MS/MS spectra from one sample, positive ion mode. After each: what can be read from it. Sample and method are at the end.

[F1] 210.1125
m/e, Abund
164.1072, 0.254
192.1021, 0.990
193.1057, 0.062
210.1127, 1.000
Ion C11H16NO3+, likely [M+H]+ of C11H15NO3; structure open. Confidence 0.97. RT 1.2 min.
Peaks:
  m/z 164.1072 C10H14NO+
  m/z 192.1021 C11H14NO2+
  m/z 210.1127 precursor
Ranked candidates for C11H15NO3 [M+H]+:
  C=CC1C(O)OC=C2C(=O)N(C)CCC21: 0.12
  1-methyl-2-oxo-1-azaspiro[4.5]dec-6-ene-9-carboxylic acid, CN1C(=O)CCC12C=CCC(C(=O)O)C2: 0.05
  none of these: 0.83

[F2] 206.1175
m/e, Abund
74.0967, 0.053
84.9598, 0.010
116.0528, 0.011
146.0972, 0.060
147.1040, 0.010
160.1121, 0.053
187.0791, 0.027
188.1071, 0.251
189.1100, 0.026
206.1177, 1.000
Ion C12H16NO2+, likely [M+H]+ of C12H15NO2; structure open. Confidence 0.93. RT 1.2 min.
Peaks:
  m/z 74.0967 C4H12N+
  m/z 146.0972 C10H12N+
  m/z 160.1121 C11H14N+
  m/z 188.1071 C12H14NO+
  m/z 206.1177 precursor

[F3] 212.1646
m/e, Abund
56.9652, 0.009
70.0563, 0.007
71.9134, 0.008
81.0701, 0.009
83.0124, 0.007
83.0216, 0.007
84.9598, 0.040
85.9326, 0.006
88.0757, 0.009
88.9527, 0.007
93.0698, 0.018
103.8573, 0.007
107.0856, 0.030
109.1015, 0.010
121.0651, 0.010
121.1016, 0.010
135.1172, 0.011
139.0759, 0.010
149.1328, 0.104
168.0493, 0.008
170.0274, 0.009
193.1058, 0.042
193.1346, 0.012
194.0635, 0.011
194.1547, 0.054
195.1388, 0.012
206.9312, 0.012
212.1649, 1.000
The ion is C12H22NO2+. Confidence 0.99. RT 1.4 min.
Peaks:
  m/z 81.0701 C6H9+
  m/z 83.0124 C4H3O2+
  m/z 88.0757 C4H10NO+
  m/z 93.0698 C7H9+
  m/z 107.0856 C8H11+
  m/z 109.1015 C8H13+
  m/z 121.1016 C9H13+
  m/z 135.1172 C10H15+
  m/z 139.0759 C8H11O2+
  m/z 149.1328 C11H17+
  m/z 194.1547 C12H20NO+
  m/z 195.1388 C12H19O2+
  m/z 212.1649 precursor

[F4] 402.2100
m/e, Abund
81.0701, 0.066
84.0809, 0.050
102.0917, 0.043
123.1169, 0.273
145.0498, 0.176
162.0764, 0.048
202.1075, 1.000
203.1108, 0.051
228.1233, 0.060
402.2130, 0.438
Ion C19H32NO8+, likely [M+H]+ of C19H31NO8; structure open. Confidence 0.98. RT 1.5 min.
Peaks:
  m/z 81.0701 C6H9+
  m/z 84.0809 C5H10N+
  m/z 102.0917 C5H12NO+
  m/z 123.1169 C9H15+
  m/z 145.0498 C6H9O4+
  m/z 162.0764 C6H12NO4+
  m/z 202.1075 C9H16NO4+
  m/z 228.1233 C11H18NO4+
  m/z 402.2130 precursor
Ranked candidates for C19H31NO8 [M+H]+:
  CC1(C)CC(OC(=O)CCC(=O)O)CC(C)(C)N1CCOC(=O)CCC(=O)O (in silico): 0.22
  none of these: 0.78

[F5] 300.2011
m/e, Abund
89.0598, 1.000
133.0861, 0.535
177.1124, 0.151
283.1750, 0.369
C12H26O7, seen as [M+NH4]+; assigned to Hexaethylene glycol, OCCOCCOCCOCCOCCOCCO. Confidence 0.95. RT 1.5 min.
Peaks:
  m/z 89.0598 C4H9O2+
  m/z 133.0861 C6H13O3+
  m/z 283.1750 C12H27O7+
Ranked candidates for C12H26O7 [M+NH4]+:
  Hexaethylene glycol, OCCOCCOCCOCCOCCOCCO: 0.95
  none of these: 0.05

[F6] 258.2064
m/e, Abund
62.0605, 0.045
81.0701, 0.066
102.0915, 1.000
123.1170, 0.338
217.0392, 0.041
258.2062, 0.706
Ion C14H28NO3+, likely [M+H]+ of C14H27NO3; structure open. Confidence 0.77. RT 1.6 min.
Peaks:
  m/z 62.0605 C2H8NO+
  m/z 81.0701 C6H9+
  m/z 102.0915 C5H12NO+
  m/z 123.1170 C9H15+
  m/z 258.2062 precursor
Ranked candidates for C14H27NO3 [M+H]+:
  CCC(=O)OC1CC(C)(C)N(CCO)C(C)(C)C1 (in silico): 0.06
  CCOC(=O)C1CC(C)(C)N(CCO)C(C)(C)C1: 0.06
  none of these: 0.88

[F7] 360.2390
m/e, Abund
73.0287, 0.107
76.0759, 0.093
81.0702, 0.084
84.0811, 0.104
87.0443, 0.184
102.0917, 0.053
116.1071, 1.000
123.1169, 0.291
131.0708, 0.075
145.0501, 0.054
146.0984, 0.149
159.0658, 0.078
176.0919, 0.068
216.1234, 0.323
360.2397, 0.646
Ion C18H34NO6+, likely [M+H]+ of C18H33NO6; structure open. Confidence 0.92. RT 1.6 min.
Peaks:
  m/z 73.0287 C3H5O2+
  m/z 76.0759 C3H10NO+
  m/z 81.0702 C6H9+
  m/z 84.0811 C5H10N+
  m/z 87.0443 C4H7O2+
  m/z 102.0917 C5H12NO+
  m/z 116.1071 C6H14NO+
  m/z 123.1169 C9H15+
  m/z 131.0708 C6H11O3+
  m/z 145.0501 C6H9O4+
  m/z 159.0658 C7H11O4+
  m/z 176.0919 C7H14NO4+
  m/z 216.1234 C10H18NO4+
  m/z 360.2397 precursor

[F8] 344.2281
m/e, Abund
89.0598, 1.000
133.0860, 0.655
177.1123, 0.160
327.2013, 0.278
C14H30O8, seen as [M+NH4]+; assigned to heptaethylene glycol, OCCOCCOCCOCCOCCOCCOCCO. Confidence 0.96. RT 1.6 min.
Peaks:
  m/z 89.0598 C4H9O2+
  m/z 133.0860 C6H13O3+
  m/z 177.1123 C8H17O4+
  m/z 327.2013 C14H31O8+
Ranked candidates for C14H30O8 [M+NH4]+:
  heptaethylene glycol, OCCOCCOCCOCCOCCOCCOCCO: 0.96
  none of these: 0.04

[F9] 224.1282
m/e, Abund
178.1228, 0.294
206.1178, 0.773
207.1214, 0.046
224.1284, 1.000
The ion is C12H18NO3+. Confidence 1.00. RT 1.7 min.
Peaks:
  m/z 178.1228 C11H16NO+
  m/z 206.1178 C12H16NO2+
  m/z 224.1284 precursor

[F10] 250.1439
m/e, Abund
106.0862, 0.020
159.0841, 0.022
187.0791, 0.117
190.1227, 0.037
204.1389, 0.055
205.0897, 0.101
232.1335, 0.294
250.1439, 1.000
The ion is C14H20NO3+. Confidence 0.97. RT 1.7 min.
Peaks:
  m/z 106.0862 C4H12NO2+
  m/z 190.1227 C12H16NO+
  m/z 204.1389 C13H18NO+
  m/z 232.1335 C14H18NO2+
  m/z 250.1439 precursor

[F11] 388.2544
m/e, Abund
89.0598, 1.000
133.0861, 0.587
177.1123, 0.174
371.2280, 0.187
C16H34O9, seen as [M+NH4]+; assigned to Octaethylene glycol, OCCOCCOCCOCCOCCOCCOCCOCCO. Confidence 0.90. RT 1.8 min.
Peaks:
  m/z 89.0598 C4H9O2+
  m/z 133.0861 C6H13O3+
  m/z 177.1123 C8H17O4+
  m/z 371.2280 C16H35O9+
Ranked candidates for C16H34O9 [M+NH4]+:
  Octaethylene glycol, OCCOCCOCCOCCOCCOCCOCCOCCO: 0.90
  none of these: 0.10

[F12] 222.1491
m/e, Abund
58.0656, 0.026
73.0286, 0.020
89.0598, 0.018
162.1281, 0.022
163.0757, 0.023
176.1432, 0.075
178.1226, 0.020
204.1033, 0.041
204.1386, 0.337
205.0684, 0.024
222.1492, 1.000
The ion is C13H20NO2+. Confidence 0.99. RT 1.8 min.
Peaks:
  m/z 58.0656 C3H8N+
  m/z 73.0286 C3H5O2+
  m/z 162.1281 C11H16N+
  m/z 163.0757 C10H11O2+
  m/z 176.1432 C12H18N+
  m/z 178.1226 C11H16NO+
  m/z 204.1386 C13H18NO+
  m/z 222.1492 precursor

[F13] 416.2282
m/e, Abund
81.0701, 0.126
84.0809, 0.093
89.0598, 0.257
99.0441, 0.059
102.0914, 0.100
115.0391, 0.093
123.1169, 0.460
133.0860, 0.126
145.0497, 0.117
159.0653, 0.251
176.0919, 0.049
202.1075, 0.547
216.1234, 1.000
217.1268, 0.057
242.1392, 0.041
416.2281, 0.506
Ion C20H34NO8+, likely [M+H]+ of C20H33NO8; structure open. Confidence 0.96. RT 1.9 min.
Peaks:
  m/z 81.0701 C6H9+
  m/z 84.0809 C5H10N+
  m/z 89.0598 C4H9O2+
  m/z 99.0441 C5H7O2+
  m/z 102.0914 C5H12NO+
  m/z 115.0391 C5H7O3+
  m/z 123.1169 C9H15+
  m/z 133.0860 C6H13O3+
  m/z 145.0497 C6H9O4+
  m/z 159.0653 C7H11O4+
  m/z 176.0919 C7H14NO4+
  m/z 202.1075 C9H16NO4+
  m/z 216.1234 C10H18NO4+
  m/z 242.1392 C12H20NO4+
  m/z 416.2281 precursor

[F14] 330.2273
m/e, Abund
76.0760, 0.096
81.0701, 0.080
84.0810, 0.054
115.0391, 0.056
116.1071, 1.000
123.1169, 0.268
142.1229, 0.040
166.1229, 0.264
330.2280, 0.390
Ion C17H32NO5+, likely [M+H]+ of C17H31NO5; structure open. Confidence 0.95. RT 1.9 min.
Peaks:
  m/z 76.0760 C3H10NO+
  m/z 81.0701 C6H9+
  m/z 84.0810 C5H10N+
  m/z 115.0391 C5H7O3+
  m/z 116.1071 C6H14NO+
  m/z 123.1169 C9H15+
  m/z 142.1229 C8H16NO+
  m/z 166.1229 C10H16NO+
  m/z 330.2280 precursor
Ranked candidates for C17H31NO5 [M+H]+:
  COCCN1C(C)(C)CC(OC(=O)CCCC(=O)O)CC1(C)C (in silico): 0.09
  COCCN1C(C)(C)CC(OC(=O)CCC(=O)OC)CC1(C)C (in silico): 0.06
  none of these: 0.85

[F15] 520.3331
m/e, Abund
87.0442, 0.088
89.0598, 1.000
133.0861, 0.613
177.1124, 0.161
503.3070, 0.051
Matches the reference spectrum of undecaethylene glycol. Formula C22H46O12, ion [M+NH4]+, structure OCCOCCOCCOCCOCCOCCOCCOCCOCCOCCOCCO. RT 2.0 min.
Peaks:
  m/z 87.0442 C4H7O2+
  m/z 89.0598 C4H9O2+
  m/z 133.0861 C6H13O3+
  m/z 177.1124 C8H17O4+
  m/z 503.3070 C22H47O12+

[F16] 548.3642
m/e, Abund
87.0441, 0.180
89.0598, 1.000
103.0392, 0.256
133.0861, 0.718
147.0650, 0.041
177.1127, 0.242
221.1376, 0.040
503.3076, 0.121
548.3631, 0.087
Ion C24H54NO12+, likely [M+NH4]+ of C24H50O12; structure open. Confidence 0.94. RT 2.1 min.
Peaks:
  m/z 87.0441 C4H7O2+
  m/z 89.0598 C4H9O2+
  m/z 103.0392 C4H7O3+
  m/z 133.0861 C6H13O3+
  m/z 147.0650 C6H11O4+
  m/z 177.1127 C8H17O4+
  m/z 221.1376 C10H21O5+
  m/z 503.3076 C22H47O12+
  m/z 548.3631 precursor

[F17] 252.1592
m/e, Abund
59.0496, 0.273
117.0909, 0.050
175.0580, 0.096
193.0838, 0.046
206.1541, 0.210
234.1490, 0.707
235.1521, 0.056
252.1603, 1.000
Ion C14H22NO3+, likely [M+H]+ of C14H21NO3; structure open. Confidence 0.86. RT 2.1 min.
Peaks:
  m/z 59.0496 C3H7O+
  m/z 117.0909 C6H13O2+
  m/z 206.1541 C13H20NO+
  m/z 234.1490 C14H20NO2+
  m/z 252.1603 precursor
Ranked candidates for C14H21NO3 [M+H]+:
  CC(C)CC(NCCc1ccc(O)cc1)C(=O)O: 0.10
  8-(5-hydroxy-6-methyl-2-pyridinyl)octanoic acid, Cc1nc(CCCCCCCC(=O)O)ccc1O: 0.06
  2-[(2-hydroxy-2-phenylethyl)amino]-4-methylpentanoic acid, CC(C)CC(NCC(O)c1ccccc1)C(=O)O: 0.05
  none of these: 0.79

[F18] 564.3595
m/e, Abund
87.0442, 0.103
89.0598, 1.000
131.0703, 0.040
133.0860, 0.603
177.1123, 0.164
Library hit: dodecaethylene glycol; C24H50O13; [M+NH4]+; OCCOCCOCCOCCOCCOCCOCCOCCOCCOCCOCCOCCO. RT 2.1 min.
Peaks:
  m/z 87.0442 C4H7O2+
  m/z 89.0598 C4H9O2+
  m/z 131.0703 C6H11O3+
  m/z 133.0860 C6H13O3+
  m/z 177.1123 C8H17O4+

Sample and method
Source given for the study: environmental samples
MS platform: Q Exactive
Preparation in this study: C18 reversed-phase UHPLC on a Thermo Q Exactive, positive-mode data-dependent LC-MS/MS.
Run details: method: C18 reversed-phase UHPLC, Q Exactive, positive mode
Project: EMP 500 Metabolomics
Keywords: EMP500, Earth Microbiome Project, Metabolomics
